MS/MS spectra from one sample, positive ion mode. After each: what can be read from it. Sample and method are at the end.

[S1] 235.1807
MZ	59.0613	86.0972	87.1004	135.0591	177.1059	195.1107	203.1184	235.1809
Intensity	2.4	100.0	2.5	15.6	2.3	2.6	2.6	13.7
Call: Likely formula C14H22N2O ([M+H]+, ion C14H23N2O+). (p = 0.99). tR 0.9 min.
Peak assignments: 235.1809 precursor; 86.0972 C5H12N+ loss of C9H11NO

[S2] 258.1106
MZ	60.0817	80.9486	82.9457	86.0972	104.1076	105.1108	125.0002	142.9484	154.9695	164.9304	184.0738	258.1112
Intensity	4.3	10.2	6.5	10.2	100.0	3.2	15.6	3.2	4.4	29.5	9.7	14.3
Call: The ion is C8H21NO6P+. (p = 1.00). tR 0.7 min.
Peak assignments: 258.1112 precursor; 184.0738 C5H15NO4P+ loss of C3H6O2; 125.0002 C2H6O4P+ loss of C6H15NO2; 104.1076 C5H14NO+ loss of C3H7O5P; 86.0972 C5H12N+ loss of C3H9O6P; 60.0817 C3H10N+ loss of C5H11O6P

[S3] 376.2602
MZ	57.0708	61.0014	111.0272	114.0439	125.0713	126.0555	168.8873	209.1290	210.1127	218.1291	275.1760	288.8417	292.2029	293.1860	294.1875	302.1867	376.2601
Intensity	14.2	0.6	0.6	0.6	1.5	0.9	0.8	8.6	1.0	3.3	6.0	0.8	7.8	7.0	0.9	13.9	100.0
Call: The ion is C21H34N3O3+. Likely class: Benzene and substituted derivatives. (p = 0.97). tR 0.9 min.
Peak assignments: 376.2601 precursor; 302.1867 C17H24N3O2+ loss of C4H10O; 292.2029 C16H26N3O2+ loss of C5H8O; 275.1760 C16H23N2O2+ loss of C5H11NO; 218.1291 C12H16N3O+ loss of C9H18O2; 210.1127 C11H16NO3+ loss of C10H18N2; 209.1290 C11H17N2O2+ loss of C10H17NO; 126.0555 C6H8NO2+; 125.0713 C6H9N2O+; 57.0708 C4H9+

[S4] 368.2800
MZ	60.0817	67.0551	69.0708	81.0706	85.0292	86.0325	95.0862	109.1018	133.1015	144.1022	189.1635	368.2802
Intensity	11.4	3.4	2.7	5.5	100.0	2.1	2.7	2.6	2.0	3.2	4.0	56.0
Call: The ion is C21H38NO4+. Likely class: Fatty Acyls. (p = 1.00). tR 1.0 min.
Peak assignments: 368.2802 precursor; 85.0292 C4H5O2+; 81.0706 C6H9+; 60.0817 C3H10N+

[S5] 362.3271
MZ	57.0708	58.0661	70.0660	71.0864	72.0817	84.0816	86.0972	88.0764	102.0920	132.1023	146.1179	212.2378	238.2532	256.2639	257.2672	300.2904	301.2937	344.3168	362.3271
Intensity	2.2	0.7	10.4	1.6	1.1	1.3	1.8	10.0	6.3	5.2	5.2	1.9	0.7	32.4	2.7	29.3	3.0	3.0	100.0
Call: The ion is C20H44NO4+. Likely class: Organonitrogen compounds. (p = 1.00). tR 1.0 min.
Peak assignments: 362.3271 precursor; 344.3168 C20H42NO3+ loss of H2O; 300.2904 C18H38NO2+ loss of C2H6O2; 256.2639 C16H34NO+ loss of C4H10O3; 212.2378 C14H30N+ loss of C6H14O4; 146.1179 C7H16NO2+; 132.1023 C6H14NO2+; 102.0920 C5H12NO+; 88.0764 C4H10NO+; 86.0972 C5H12N+; 71.0864 C5H11+; 70.0660 C4H8N+; 57.0708 C4H9+

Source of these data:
Organism or sample type: Homo sapiens
This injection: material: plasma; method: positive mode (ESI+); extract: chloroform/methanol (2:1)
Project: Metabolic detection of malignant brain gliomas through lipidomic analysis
Keywords: Malignant brain gliomas, Lipidomics
Accession: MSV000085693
